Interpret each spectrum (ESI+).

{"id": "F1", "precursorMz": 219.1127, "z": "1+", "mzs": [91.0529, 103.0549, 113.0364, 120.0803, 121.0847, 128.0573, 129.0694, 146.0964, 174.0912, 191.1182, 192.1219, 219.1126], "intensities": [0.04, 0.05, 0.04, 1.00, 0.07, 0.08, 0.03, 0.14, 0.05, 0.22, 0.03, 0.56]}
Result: C12H15N2O2+; most likely C12H14N2O2 as [M+H]+. No structure assigned. Likely class: Carboxylic acids and derivatives. (p = 0.99). Retention 2.3 min.
Annotated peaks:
- 219.1126 = precursor
- 191.1182 = C11H15N2O+
- 174.0912 = C11H12NO+
- 146.0964 = C10H12N+
- 120.0803 = C8H10N+
- 103.0549 = C8H7+
Possible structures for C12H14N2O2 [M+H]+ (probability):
- 45% Cyclo(L-Phe-Ala), CC1NC(=O)C(Cc2ccccc2)NC1=O
- 55% other

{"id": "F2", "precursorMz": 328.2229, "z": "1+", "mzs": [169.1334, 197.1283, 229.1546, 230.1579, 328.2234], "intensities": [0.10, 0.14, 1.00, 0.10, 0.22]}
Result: C16H30N3O4+; most likely C16H29N3O4 as [M+H]+. No structure assigned. Likely class: Carboxylic acids and derivatives. (p = 0.99). Retention 2.3 min.
Annotated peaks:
- 328.2234 = precursor
- 229.1546 = C11H21N2O3+
- 197.1283 = C10H17N2O2+
- 169.1334 = C9H17N2O+
Possible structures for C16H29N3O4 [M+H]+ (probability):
- 50% Diprotin B, CC(C)CC(NC(=O)C1CCCN1C(=O)C(N)C(C)C)C(=O)O
- 31% CCC(C)C(NC(=O)C1CCCN1C(=O)C(N)C(C)C)C(=O)O
- 19% other

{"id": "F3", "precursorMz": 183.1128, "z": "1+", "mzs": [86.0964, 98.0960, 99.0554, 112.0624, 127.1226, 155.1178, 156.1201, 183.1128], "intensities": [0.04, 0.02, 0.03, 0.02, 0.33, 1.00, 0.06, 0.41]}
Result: The ion is C9H15N2O2+. May be an in-source fragment. (p = 1.00). Retention 2.3 min.
Annotated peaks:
- 183.1128 = precursor
- 155.1178 = C8H15N2O+
- 127.1226 = C7H15N2+
- 86.0964 = C5H12N+

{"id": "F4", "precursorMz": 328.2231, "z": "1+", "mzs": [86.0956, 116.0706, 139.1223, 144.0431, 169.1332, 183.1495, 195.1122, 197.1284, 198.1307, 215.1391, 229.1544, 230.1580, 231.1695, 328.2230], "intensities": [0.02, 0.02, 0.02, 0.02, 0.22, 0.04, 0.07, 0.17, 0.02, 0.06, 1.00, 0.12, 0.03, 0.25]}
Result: C16H30N3O4+; most likely C16H29N3O4 as [M+H]+. No structure assigned. Likely class: Carboxylic acids and derivatives. (p = 0.98). Retention 2.3 min.
Annotated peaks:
- 328.2230 = precursor
- 229.1544 = C11H21N2O3+
- 215.1391 = C10H19N2O3+
- 197.1284 = C10H17N2O2+
- 195.1122 = C10H15N2O2+
- 169.1332 = C9H17N2O+
Possible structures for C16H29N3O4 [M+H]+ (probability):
- 50% Diprotin B, CC(C)CC(NC(=O)C1CCCN1C(=O)C(N)C(C)C)C(=O)O
- 31% CCC(C)C(NC(=O)C1CCCN1C(=O)C(N)C(C)C)C(=O)O
- 19% other

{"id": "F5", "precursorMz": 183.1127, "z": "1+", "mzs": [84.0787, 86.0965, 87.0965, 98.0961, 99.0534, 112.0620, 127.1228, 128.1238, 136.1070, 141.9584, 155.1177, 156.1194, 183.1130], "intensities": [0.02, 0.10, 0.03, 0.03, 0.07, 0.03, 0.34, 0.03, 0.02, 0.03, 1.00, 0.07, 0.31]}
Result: The ion is C9H15N2O2+. May be an in-source fragment. (p = 1.00). Retention 2.3 min.
Annotated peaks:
- 183.1130 = precursor
- 155.1177 = C8H15N2O+
- 127.1228 = C7H15N2+
- 86.0965 = C5H12N+

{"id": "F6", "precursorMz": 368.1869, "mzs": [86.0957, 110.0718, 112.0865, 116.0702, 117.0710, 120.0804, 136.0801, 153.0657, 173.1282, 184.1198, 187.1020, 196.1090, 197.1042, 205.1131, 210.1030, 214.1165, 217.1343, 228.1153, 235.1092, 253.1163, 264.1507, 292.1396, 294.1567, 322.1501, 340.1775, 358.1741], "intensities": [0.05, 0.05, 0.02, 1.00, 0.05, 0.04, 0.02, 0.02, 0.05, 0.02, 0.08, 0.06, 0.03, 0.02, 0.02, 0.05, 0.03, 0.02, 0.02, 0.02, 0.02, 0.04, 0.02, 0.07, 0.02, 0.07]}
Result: Unknown. Retention 2.3 min.

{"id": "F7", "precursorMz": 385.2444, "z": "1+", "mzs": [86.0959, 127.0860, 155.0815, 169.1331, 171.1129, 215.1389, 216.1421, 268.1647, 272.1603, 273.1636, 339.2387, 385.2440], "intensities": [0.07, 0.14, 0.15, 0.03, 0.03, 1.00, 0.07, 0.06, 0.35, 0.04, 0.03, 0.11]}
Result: C18H33N4O5+; most likely C18H32N4O5 as [M+H]+. No structure assigned. Likely class: Polypeptides. (p = 0.99). Retention 2.4 min.
Annotated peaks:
- 385.2440 = precursor
- 272.1603 = C12H22N3O4+
- 268.1647 = C13H22N3O3+
- 215.1389 = C10H19N2O3+
- 155.0815 = C7H11N2O2+
- 127.0860 = C6H11N2O+
- 86.0959 = C5H12N+
Possible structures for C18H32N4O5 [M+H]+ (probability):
- 11% CCC(C)C(N)C(=O)NCC(=O)N1CCCC1C(=O)NC(C(=O)O)C(C)C (in silico)
- 11% CC(C)CC(N)C(=O)NCC(=O)N1CCCC1C(=O)NC(C(=O)O)C(C)C (in silico)
- 78% other

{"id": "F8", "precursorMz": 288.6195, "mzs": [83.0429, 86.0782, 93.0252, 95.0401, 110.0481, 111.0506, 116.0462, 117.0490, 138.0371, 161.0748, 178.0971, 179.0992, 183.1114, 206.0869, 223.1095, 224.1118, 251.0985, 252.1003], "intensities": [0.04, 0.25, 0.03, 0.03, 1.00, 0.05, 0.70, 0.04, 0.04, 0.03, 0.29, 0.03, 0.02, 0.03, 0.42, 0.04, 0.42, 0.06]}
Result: No confident match or formula. Retention 2.5 min.

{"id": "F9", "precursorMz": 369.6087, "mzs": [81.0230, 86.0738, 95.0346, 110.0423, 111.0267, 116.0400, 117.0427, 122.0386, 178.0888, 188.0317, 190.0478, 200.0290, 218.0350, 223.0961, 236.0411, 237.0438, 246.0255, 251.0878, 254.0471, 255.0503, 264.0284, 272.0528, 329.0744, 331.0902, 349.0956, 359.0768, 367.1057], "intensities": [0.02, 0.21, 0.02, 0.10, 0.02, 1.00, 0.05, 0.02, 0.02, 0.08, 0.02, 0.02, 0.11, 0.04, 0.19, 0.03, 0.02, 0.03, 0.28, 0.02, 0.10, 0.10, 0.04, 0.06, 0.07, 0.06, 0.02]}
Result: Not annotated. Retention 2.5 min.

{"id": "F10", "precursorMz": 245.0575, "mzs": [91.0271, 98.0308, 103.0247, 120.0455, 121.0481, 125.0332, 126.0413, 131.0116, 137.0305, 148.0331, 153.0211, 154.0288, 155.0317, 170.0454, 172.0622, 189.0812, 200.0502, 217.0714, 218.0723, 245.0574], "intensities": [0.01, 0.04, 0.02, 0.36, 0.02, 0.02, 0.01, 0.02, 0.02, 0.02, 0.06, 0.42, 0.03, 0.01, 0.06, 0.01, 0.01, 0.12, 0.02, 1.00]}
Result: Unknown. Retention 2.5 min.

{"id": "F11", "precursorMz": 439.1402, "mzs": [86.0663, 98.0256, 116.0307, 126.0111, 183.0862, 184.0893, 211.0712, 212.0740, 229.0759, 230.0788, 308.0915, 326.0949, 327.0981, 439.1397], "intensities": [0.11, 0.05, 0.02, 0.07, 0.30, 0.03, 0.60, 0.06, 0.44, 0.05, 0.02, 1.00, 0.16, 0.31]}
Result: Not annotated. Retention 2.5 min.

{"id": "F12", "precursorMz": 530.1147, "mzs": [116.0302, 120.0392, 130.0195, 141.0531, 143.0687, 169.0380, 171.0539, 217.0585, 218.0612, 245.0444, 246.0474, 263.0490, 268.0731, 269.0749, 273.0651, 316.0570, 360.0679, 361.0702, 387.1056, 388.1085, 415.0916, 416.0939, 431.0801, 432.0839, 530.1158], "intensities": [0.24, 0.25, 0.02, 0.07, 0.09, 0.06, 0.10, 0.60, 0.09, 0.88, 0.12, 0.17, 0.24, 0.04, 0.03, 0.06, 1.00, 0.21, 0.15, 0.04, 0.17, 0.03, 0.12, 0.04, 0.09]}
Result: Unknown. Retention 2.5 min.

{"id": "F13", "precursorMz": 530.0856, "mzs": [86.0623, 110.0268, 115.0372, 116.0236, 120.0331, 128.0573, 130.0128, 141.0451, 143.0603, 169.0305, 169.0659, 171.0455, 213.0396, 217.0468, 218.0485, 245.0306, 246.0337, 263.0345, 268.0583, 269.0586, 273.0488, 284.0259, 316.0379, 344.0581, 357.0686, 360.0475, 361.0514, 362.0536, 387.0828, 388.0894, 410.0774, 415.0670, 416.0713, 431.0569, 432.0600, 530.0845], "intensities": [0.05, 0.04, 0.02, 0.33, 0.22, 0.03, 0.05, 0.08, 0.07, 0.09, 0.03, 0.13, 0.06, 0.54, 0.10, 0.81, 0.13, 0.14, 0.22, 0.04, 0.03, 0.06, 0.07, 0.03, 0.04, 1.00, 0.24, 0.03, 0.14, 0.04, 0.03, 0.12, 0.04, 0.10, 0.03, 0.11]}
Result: Not annotated. Retention 2.6 min.

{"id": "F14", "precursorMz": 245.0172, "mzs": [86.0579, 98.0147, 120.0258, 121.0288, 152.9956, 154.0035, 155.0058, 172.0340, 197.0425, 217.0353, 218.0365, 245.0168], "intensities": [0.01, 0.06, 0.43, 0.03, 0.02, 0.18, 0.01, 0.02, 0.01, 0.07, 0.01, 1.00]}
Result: Not annotated. Retention 2.6 min.

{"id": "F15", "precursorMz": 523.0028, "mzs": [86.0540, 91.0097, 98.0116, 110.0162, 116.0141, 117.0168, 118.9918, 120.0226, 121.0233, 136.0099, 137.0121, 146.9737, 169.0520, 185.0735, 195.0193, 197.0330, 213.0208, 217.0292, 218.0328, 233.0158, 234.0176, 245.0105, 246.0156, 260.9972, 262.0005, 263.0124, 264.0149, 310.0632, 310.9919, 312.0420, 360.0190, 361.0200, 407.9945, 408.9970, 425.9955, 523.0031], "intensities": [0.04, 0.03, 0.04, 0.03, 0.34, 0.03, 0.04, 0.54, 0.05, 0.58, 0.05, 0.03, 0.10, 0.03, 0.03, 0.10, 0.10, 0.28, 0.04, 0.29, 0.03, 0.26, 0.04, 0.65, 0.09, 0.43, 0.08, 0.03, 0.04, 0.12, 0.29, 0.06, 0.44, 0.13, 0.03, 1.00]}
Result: Unassigned. Retention 2.6 min.

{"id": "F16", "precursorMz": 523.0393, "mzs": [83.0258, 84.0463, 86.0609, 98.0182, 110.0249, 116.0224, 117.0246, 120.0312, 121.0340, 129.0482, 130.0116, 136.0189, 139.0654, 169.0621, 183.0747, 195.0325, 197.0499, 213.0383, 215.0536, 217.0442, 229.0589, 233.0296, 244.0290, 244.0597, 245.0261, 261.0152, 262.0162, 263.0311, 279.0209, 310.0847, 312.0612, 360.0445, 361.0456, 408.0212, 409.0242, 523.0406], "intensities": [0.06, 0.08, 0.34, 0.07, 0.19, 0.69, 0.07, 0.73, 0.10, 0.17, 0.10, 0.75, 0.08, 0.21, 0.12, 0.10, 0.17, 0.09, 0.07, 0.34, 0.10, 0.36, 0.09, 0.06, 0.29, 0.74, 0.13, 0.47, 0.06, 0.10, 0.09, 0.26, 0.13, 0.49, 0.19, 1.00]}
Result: No annotation. Retention 2.6 min.

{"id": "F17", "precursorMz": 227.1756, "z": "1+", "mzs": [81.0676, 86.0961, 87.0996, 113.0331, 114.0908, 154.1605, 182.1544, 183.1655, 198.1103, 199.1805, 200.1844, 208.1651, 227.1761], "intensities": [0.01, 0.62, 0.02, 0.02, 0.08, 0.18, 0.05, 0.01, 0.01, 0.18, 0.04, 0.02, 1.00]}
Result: C12H23N2O2+; most likely C12H22N2O2 as [M+H]+. No structure assigned. Likely class: Carboxylic acids and derivatives. (p = 0.97). Retention 2.8 min.
Annotated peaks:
- 227.1761 = precursor
- 199.1805 = C11H23N2O+
- 182.1544 = C11H20NO+
- 114.0908 = C6H12NO+
- 86.0961 = C5H12N+
Possible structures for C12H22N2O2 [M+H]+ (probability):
- 51% Cyclo(L-leucyl-leucyl), CC(C)CC1NC(=O)C(CC(C)C)NC1=O
- 4% Cyclo-(Leu-Ile), CCC(C)C1N=C(O)C(CC(C)C)N=C1O
- 45% other

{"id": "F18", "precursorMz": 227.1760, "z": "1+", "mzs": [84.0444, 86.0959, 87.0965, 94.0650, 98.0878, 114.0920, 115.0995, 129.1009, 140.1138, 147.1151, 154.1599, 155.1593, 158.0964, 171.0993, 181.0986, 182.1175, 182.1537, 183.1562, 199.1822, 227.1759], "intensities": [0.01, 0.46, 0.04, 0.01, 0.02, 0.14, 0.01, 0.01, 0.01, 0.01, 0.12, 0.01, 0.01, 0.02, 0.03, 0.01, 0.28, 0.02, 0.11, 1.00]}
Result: C12H23N2O2+; most likely C12H22N2O2 as [M+H]+. No structure assigned. Likely class: Carboxylic acids and derivatives. (p = 0.96). Retention 2.8 min.
Annotated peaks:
- 227.1759 = precursor
- 182.1537 = C11H20NO+
- 154.1599 = C10H20N+
- 114.0920 = C6H12NO+
- 86.0959 = C5H12N+
Possible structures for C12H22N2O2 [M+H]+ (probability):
- 51% Cyclo(L-leucyl-leucyl), CC(C)CC1NC(=O)C(CC(C)C)NC1=O
- 4% Cyclo-(Leu-Ile), CCC(C)C1N=C(O)C(CC(C)C)N=C1O
- 45% other

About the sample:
Species named by the depositors: Homo sapiens
Mass spectrometer: maXis
Study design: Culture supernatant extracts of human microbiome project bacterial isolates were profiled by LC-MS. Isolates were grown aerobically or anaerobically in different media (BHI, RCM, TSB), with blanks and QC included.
Material: culture supernatant
Medium: tryptic soy broth
Extract: SPE, 100% methanol elution
Strain: Clostridium cadaveris CC44 001G
Setting: anaerobic
Method: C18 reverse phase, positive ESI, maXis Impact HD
Title: HMP cultures full set
